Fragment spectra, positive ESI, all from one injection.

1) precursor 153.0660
High: m/z 108.0445 [C6H6NO+ loss of CH3NO] 126.0551 [C6H8NO2+ loss of HCN]
Mid: m/z 80.0497 [C5H6N+ loss of C2H3NO2] 107.0605 [C6H7N2+ loss of CH2O2] 108.0809 125.0711 [C6H9N2O+ loss of CO] 136.0758 153.0660 [C7H9N2O2+ precursor]
Low: m/z 58.0657 59.0735 68.0499 [C4H6N+ loss of C3H3NO2] 81.0337 [C5H5O+ loss of C2H4N2O] 83.0492 96.0808 98.0602 109.0286 [C6H5O2+ loss of CH4N2] 109.0479 130.0170 135.0555 [C7H7N2O+ loss of H2O] 135.0918
Result: Likely formula C7H8N2O2 ([M+H]+, ion C7H9N2O2+). tR 9.9 min.

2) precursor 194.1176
High: m/z 194.1177 [C11H16NO2+ precursor]
Mid: m/z 58.0656 [C3H8N+] 89.0598 98.0601 [C5H8NO+ loss of C6H8O] 135.0442 [C8H7O2+ loss of C3H9N] 176.0709
Low: m/z 59.0497 [C3H7O+] 69.0339 [C4H5O+] 70.0655 [C4H8N+] 80.0496 [C5H6N+] 80.8788 81.0337 [C5H5O+] 95.0493 [C6H7O+ loss of C5H9NO] 106.0650 [C7H8N+ loss of C4H8O2] 108.0447 [C6H6NO+ loss of C5H10O] 110.0602 [C6H8NO+ loss of C5H8O] 112.1284 118.0425 120.0810 [C8H10N+ loss of C3H6O2] 124.0758 [C7H10NO+ loss of C4H6O] 126.9718 134.0600 [C8H8NO+ loss of C3H8O] 138.0666 148.0757 [C9H10NO+ loss of C2H6O] 148.1365 149.9616 150.0916 [C9H12NO+ loss of C2H4O] 152.0708 [C8H10NO2+ loss of C3H6] 165.1037 167.0818 168.8779 170.9732 175.1297 176.1072 [C11H14NO+ loss of H2O] 177.0659 177.1030
Result: Ion formula C11H16NO2+; adduct and structure open. tR 10.0 min.
Ranked candidates: (3-carboxyphenyl)methyl-trimethylazanium, C[N+](C)(C)Cc1cccc(C(=O)O)c1 as [M]+ 0.16; (4-carboxyphenyl)methyl-trimethylazanium, C[N+](C)(C)Cc1ccc(C(=O)O)cc1 as [M]+ 0.15; 1,3-Benzodioxolylbutanamine, CCC(N)Cc1ccc2c(c1)OCO2 as [M+H]+ 0.08; C[N+](C)(C)Cc1ccc2c(c1)OCO2 as [M]+ (in silico) 0.03; something else 0.58

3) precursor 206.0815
High: m/z 81.0337 [C5H5O+]
Mid: m/z 80.0497 [C5H6N+] 110.0602 [C6H8NO+ loss of C5H4O2] 111.0440 [C6H7O2+ loss of C5H5NO] 160.0759 [C10H10NO+ loss of CH2O2] 162.0917 [C10H12NO+ loss of CO2] 187.0867 188.0709 [C11H10NO2+ loss of H2O] 189.1024 190.0864 206.0813 [C11H12NO3+ precursor]
Low: m/z 50.0428 57.0289 73.0650 83.0493 [C5H7O+] 88.9971 95.0494 [C6H7O+] 108.0446 [C6H6NO+ loss of C5H6O2] 132.0808 [C9H10N+ loss of C2H2O3] 146.0602 [C9H8NO+ loss of C2H4O2] 161.0791
Result: Likely formula C11H11NO3 ([M+H]+, ion C11H12NO3+). tR 10.0 min.

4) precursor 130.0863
High: m/z 84.0810 [C5H10N+ loss of CH2O2] 130.0864 [C6H12NO2+ precursor]
Mid: m/z 55.0547 [C4H7+ loss of C2H5NO2] 57.0340 [C3H5O+ loss of C3H7NO] 60.0449 [C2H6NO+ loss of C4H6O] 67.0546 [C5H7+ loss of CH5NO2] 71.0495 [C4H7O+ loss of C2H5NO] 71.9296 72.9375 83.0494 [C5H7O+ loss of CH5NO] 84.0446 [C4H6NO+ loss of C2H6O] 85.0649 [C5H9O+ loss of CH3NO] 86.0602 [C4H8NO+ loss of C2H4O] 88.0758 [C4H10NO+ loss of C2H2O] 88.9527 89.9400 95.0491 [C6H7O+ loss of H2O + NH3] 97.0077 101.0598 [C5H9O2+ loss of CH3N] 102.0914 [C5H12NO+ loss of CO] 107.9505 111.0442 112.0758 [C6H10NO+ loss of H2O] 113.0598 [C6H9O2+ loss of NH3] 120.0236 125.9611
Low: m/z 56.0500 [C3H6N+ loss of C3H6O2] 57.0704 [C4H9+ loss of C2H3NO2] 69.0703 [C5H9+ loss of CH3NO2] 78.9971 82.0652 [C5H8N+ loss of CH4O2] 83.0857 85.0286 [C4H5O2+ loss of C2H7N] 86.0966 [C5H12N+ loss of CO2] 94.0653 [C6H8N+ loss of 2 H2O] 107.0009
Result: Ion formula C6H12NO2+; adduct and structure open. tR 10.0 min.
Ranked candidates: Afegostat, OCC1CNCC(O)C1O as [M+H-H2O]+ 0.30; Nipecotic acid, O=C(O)C1CCCNC1 as [M+H]+ 0.16; 3-ethyl-4-(hydroxymethyl)azetidin-2-one, CCC1C(=O)NC1CO as [M+H]+ 0.05; something else 0.49

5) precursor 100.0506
High: m/z 73.0400 [C2H5N2O+ loss of HCN] 100.0506 [C3H6N3O+ precursor]
Mid: m/z 55.0548 57.0452 [C2H5N2+ loss of HNCO] 83.0493
Low: m/z 56.0136 [C2H2NO+ loss of CH4N2] 56.9653 60.0448 72.0447 72.0560 72.0810 82.0653 83.0242 [C3H3N2O+ loss of NH3]
Result: Likely formula C3H5N3O ([M+H]+, ion C3H6N3O+). tR 10.0 min.
Ranked candidates for C3H5N3O [M+H]+: cyanomethylurea, N#CCNC(N)=O 0.13; 5-amino-1H-imidazol-4-ol, Nc1[nH]cnc1O 0.07; N=C1OC(=N)C1N (in silico) 0.06; 4-amino-1,3-dihydroimidazol-2-one, Nc1c[nH]c(=O)[nH]1 0.05; 2,5-dihydro-1H-1,3,5-triazin-6-one, O=C1NC=NCN1 0.05; something else 0.64

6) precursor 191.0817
High: m/z 191.0816 [C10H11N2O2+ precursor]
Mid: m/z 81.0337 [C5H5O+] 88.0758 96.0445 [C5H6NO+ loss of C5H5NO] 108.0445 [C6H6NO+ loss of C4H5NO] 111.0440 [C6H7O2+ loss of C4H4N2] 122.0601 [C7H8NO+ loss of C3H3NO] 146.0603 [C9H8NO+ loss of CH3NO] 164.0705 [C9H10NO2+ loss of HCN] 173.0710 [C10H9N2O+ loss of H2O] 173.1174 174.0915
Low: m/z 59.0496 [C3H7O+] 63.9438 67.0546 [C5H7+] 73.0288 [C3H5O2+] 80.0497 [C5H6N+] 81.0700 [C6H9+] 84.9599 94.0654 [C6H8N+ loss of C4H3NO2] 97.0284 [C5H5O2+ loss of C5H6N2] 98.0601 [C5H8NO+ loss of C5H3NO] 99.0440 [C5H7O2+ loss of C5H4N2] 105.9632 118.0862 124.0395 [C6H6NO2+ loss of C4H5N] 126.0551 [C6H8NO2+ loss of C4H3N] 128.0195 144.1028 145.0763 [C9H9N2+ loss of CH2O2] 148.0761 [C9H10NO+ loss of HNCO] 149.0712 [C8H9N2O+ loss of C2H2O] 162.0761 172.0969 174.0547 [C10H8NO2+ loss of NH3] 175.0870
Result: Ion formula C10H11N2O2+; adduct and structure open. tR 10.0 min.

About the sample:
Sample origin: Homo sapiens
MS platform: Q Exactive
Study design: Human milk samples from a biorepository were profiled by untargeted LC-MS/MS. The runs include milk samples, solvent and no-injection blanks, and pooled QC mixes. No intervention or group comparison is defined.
Material: human milk
Repository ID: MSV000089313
